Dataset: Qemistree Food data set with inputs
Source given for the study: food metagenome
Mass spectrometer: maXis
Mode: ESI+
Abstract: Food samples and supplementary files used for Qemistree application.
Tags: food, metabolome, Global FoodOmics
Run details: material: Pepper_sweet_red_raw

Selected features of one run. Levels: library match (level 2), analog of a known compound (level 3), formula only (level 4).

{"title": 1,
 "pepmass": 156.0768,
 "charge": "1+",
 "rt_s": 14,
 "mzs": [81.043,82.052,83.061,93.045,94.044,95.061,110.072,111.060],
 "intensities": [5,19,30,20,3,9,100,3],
 "annotation": ["","","C4H7N2+ (*Cc1cnc[nH]1)","C5H5N2+ (CH5NO2 lost)","","C5H7N2+ (CH3NO2 lost)","C5H8N3+ histidine immonium",""]}
Assignment: Level 2: histidine | C6H9N3O2 | [M+H]+ | C(N)(Cc1cnc[nH]1)C(=O)O. Class: Organic acids and derivatives > Carboxylic acids and derivatives.

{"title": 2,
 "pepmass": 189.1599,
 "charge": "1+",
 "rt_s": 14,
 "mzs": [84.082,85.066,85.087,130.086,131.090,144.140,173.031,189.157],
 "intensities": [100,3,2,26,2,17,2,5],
 "annotation": ["C5H10N+","C5H9O+","","C6H12NO2+ (C3H9N lost)","","C8H18NO+ (CH3NO lost)","",""]}
Assignment: [M+H]+ of Nepsilon,nepsilon,nepsilon-trimethyllysine (C9H20N2O2); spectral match. C[N+](C)(C)CCCCC(N)C(=O)[O-] Regioisomers cannot be ruled out by MS2. Belongs to Organic acids and derivatives / Carboxylic acids and derivatives.

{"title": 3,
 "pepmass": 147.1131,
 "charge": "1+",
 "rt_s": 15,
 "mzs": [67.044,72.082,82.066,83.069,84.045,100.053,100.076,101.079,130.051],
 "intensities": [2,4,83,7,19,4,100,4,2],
 "annotation": ["","","C5H8N+ (CH7NO2 lost)","","C4H6NO+ (C2H9NO lost)","","C5H10NO+ (CH5NO lost)","",""]}
Assignment: The ion is C6H15N2O2+. (p = 0.99)

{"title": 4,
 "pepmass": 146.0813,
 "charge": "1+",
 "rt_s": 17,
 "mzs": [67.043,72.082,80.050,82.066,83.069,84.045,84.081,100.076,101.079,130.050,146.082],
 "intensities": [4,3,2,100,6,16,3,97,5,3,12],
 "annotation": ["","C4H10N+ (C2H2O3 lost)","","C5H8N+ (CH2O2 + H2O lost)","","C4H6NO+ (C2H6O2 lost)","","C5H10NO+ (CH2O2 lost)","","","precursor"]}
Assignment: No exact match. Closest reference: threonine, CC(O)C(N)C(=O)O ([M+H]+ 120.0655), shifted by +26.0157 (+C2H2). That gives C6H11NO3 ([M+H]+). Reads as C2H2 more (two carbons and a double bond). The scaffold is a hypothesis.

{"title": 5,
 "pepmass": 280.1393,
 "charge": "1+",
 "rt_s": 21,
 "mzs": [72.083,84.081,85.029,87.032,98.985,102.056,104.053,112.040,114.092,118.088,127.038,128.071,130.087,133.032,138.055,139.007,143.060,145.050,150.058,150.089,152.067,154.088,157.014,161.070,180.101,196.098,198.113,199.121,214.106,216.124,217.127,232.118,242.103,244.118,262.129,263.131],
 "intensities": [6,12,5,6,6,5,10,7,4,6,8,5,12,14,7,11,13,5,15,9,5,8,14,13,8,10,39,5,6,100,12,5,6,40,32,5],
 "annotation": ["","C5H10N+","C4H5O2+","","","C4H8NO2+","","C5H6NO2+","C6H12NO+","","","C6H10NO2+","C6H12NO2+","","C7H8NO2+","","","C6H9O4+","","","","","","","","C10H14NO3+ (CH8O4 lost)","C10H16NO3+ (CH6O4 lost)","","","C10H18NO4+ (CH2O2 + H2O lost)","","C10H18NO5+ (CH4O2 lost)","","C11H18NO5+ (2 H2O lost)","C11H20NO6+ (H2O lost)",""]}
Assignment: C11H22NO7+; most likely C11H21NO7 as [M+H]+. No structure assigned. Class: Carboxylic acids and derivatives. (p = 0.96).
Chance of each structure for C11H21NO7 [M+H]+: CC(C)C(NCC(=O)C(O)C(O)C(O)CO)C(=O)O 0.22; N-(1-Deoxy-1-fructosyl)valine, CC(C)C(NCC1(O)OC(CO)C(O)C1O)C(=O)O 0.20; N-(1-deoxy-fructopyranos-1-yl)-valine betaine, CC(C)C(NCC1(O)OCC(O)C(O)C1O)C(=O)O 0.19; CC(C)C(NC(C=O)C(O)C(O)C(O)CO)C(=O)O 0.08; other 0.31

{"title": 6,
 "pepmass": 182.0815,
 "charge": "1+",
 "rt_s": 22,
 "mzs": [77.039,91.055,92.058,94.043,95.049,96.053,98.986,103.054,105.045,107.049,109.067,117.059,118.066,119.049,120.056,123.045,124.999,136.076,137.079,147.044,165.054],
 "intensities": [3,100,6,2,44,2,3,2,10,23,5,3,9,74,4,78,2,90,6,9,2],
 "annotation": ["C6H5+ phenyl","C7H7+ benzyl/tropylium","","","C6H7O+ (*c1ccc(O)cc1)","","","C8H7+ (CH5NO3 lost)","","C7H7O+ hydroxybenzyl","","","C8H8N+ (CH2O2 + H2O lost)","C8H7O+ (CH5NO2 lost)","","C7H7O2+ (C2H5NO lost)","","C8H10NO+ tyrosine immonium","","C9H7O2+ (H2O + NH3 lost)",""]}
Assignment: Tyrosine, C9H11NO3, [M+H]+, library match (level 2). SMILES NC(Cc1ccc(O)cc1)C(=O)O Stereochemistry is not determined. Compound class: Organic acids and derivatives / Carboxylic acids and derivatives.

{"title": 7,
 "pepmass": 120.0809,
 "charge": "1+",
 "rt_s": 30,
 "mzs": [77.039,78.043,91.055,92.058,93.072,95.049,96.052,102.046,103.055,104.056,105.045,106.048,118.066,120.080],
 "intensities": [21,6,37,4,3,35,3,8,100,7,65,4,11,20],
 "annotation": ["C6H5+ (C2H5N lost)","","C7H7+ (CH3N lost)","","","","","","C8H7+ (NH3 lost)","","","","","precursor"]}
Assignment: The ion is C8H10N+. (p = 1.00)

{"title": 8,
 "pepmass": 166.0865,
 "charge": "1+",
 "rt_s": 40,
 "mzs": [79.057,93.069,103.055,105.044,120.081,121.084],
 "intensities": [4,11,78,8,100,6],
 "annotation": ["","","C8H7+ (CH5NO2 lost)","","C8H10N+ phenylalanine immonium",""]}
Assignment: C9H11NO2, seen as [M+H]+; assigned to Phenylalanine, NC(Cc1ccccc1)C(=O)O. Class: Carboxylic acids and derivatives. (p = 0.94).
Chance of each structure for C9H11NO2 [M+H]+: Phenylalanine, NC(Cc1ccccc1)C(=O)O 0.94; other 0.06

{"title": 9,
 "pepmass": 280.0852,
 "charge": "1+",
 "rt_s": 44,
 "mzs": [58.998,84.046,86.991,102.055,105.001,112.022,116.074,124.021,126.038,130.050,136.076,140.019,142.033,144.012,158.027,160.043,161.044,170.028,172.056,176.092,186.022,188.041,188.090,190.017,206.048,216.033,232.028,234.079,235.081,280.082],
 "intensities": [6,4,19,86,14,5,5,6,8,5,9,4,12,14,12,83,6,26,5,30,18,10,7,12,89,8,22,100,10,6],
 "annotation": ["","","C3H3OS+","C4H8NO2+","C3H5O2S+","C5H6NS+","","C6H6NS+","C6H8NS+","C5H8NO3+","C8H10NO+","C2H6NO6+","C6H8NOS+","C5H6NO2S+","C6H8NO2S+","C6H10NO2S+","","C7H8NO2S+","","C7H14NO4+","C7H8NO3S+ (C3H10O3 lost)","","","C6H8NO4S+ (C4H10O2 lost)","C7H12NO4S+ (C3H6O2 lost)","C8H10NO4S+ (C2H8O2 lost)","C8H10NO5S+ (C2H8O lost)","C9H16NO4S+ (CH2O2 lost)","",""]}
Assignment: C10H18NO6S+; most likely C10H17NO6S as [M+H]+. No structure assigned. Class: Carboxylic acids and derivatives. (p = 0.99).
Chance of each structure for C10H17NO6S [M+H]+: CCOC(=O)C(CCC(=O)O)NC(CS)C(=O)O (in silico) 0.10; CSCCC(NC(CCC(=O)O)C(=O)O)C(=O)O 0.08; other 0.82

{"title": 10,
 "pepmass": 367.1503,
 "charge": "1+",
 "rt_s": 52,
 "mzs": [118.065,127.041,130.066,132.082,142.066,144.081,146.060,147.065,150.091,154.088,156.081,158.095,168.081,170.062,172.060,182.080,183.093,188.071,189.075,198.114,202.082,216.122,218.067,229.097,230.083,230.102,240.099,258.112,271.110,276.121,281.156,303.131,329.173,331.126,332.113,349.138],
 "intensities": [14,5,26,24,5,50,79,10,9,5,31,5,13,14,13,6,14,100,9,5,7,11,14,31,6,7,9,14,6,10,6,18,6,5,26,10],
 "annotation": ["C8H8N+","","","C9H10N+","","C10H10N+","C9H8NO+","","","","C11H10N+","","C12H10N+","","","","C12H11N2+","C11H10NO2+","","","","","C8H12NO6+","C13H13N2O2+","","","","C15H16NO3+","","","","C13H21NO7+•","","","C17H18NO6+ (H2O + NH3 lost)",""]}
Assignment: Tentative: 1-beta-D-Glucopyranosyl-L-tryptophan (C17H22N2O7, [M+H]+), NC(Cc1cn(C2OC(CO)C(O)C(O)C2O)c2ccccc12)C(=O)O, or a close isomer. Class: Nucleosides, nucleotides, and analogues > Nucleoside and nucleotide analogues.

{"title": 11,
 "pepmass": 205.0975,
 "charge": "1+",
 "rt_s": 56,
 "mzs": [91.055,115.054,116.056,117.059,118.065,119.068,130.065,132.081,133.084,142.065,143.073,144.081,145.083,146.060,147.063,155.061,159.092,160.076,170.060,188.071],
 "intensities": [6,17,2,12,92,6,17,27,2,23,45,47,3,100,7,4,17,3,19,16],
 "annotation": ["C7H7+","C9H7+ (C2H6N2O2 lost)","","","C8H8N+ (*c1c[nH]c2ccccc12)","","C9H8N+ indolylmethyl (quinolinium)","C9H10N+ (*Cc1c[nH]c2ccccc12)","","C10H8N+ (CH5NO2 lost)","C10H9N+•","C10H10N+ (CH3NO2 lost)","","C9H8NO+ (C2H5NO lost)","","","C10H11N2+ tryptophan immonium","","C11H8NO+ (H2O + NH3 lost)","C11H10NO2+ (NH3 lost)"]}
Assignment: C11H12N2O2, seen as [M+H]+. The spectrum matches Tryptophan, NC(Cc1c[nH]c2ccccc12)C(=O)O (MSI level 2). Class: Indoles and derivatives.

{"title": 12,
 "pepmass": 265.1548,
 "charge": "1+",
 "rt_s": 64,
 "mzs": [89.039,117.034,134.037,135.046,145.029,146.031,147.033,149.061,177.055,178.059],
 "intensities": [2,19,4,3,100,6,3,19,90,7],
 "annotation": ["C7H5+","C8H5O+","","","C9H5O2+","","","C9H9O2+ (*C=Cc1ccc(O)c(OC)c1)","C10H9O3+ feruloyl acylium",""]}
Assignment: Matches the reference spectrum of Feruloylputrescine. Formula C14H20N2O3, ion [M+H]+, structure COc1cc(C=CC(=O)NCCCCN)ccc1O. A positional isomer or stereoisomer could give the same spectrum. Compound class: Phenylpropanoids and polyketides > Cinnamic acids and derivatives.
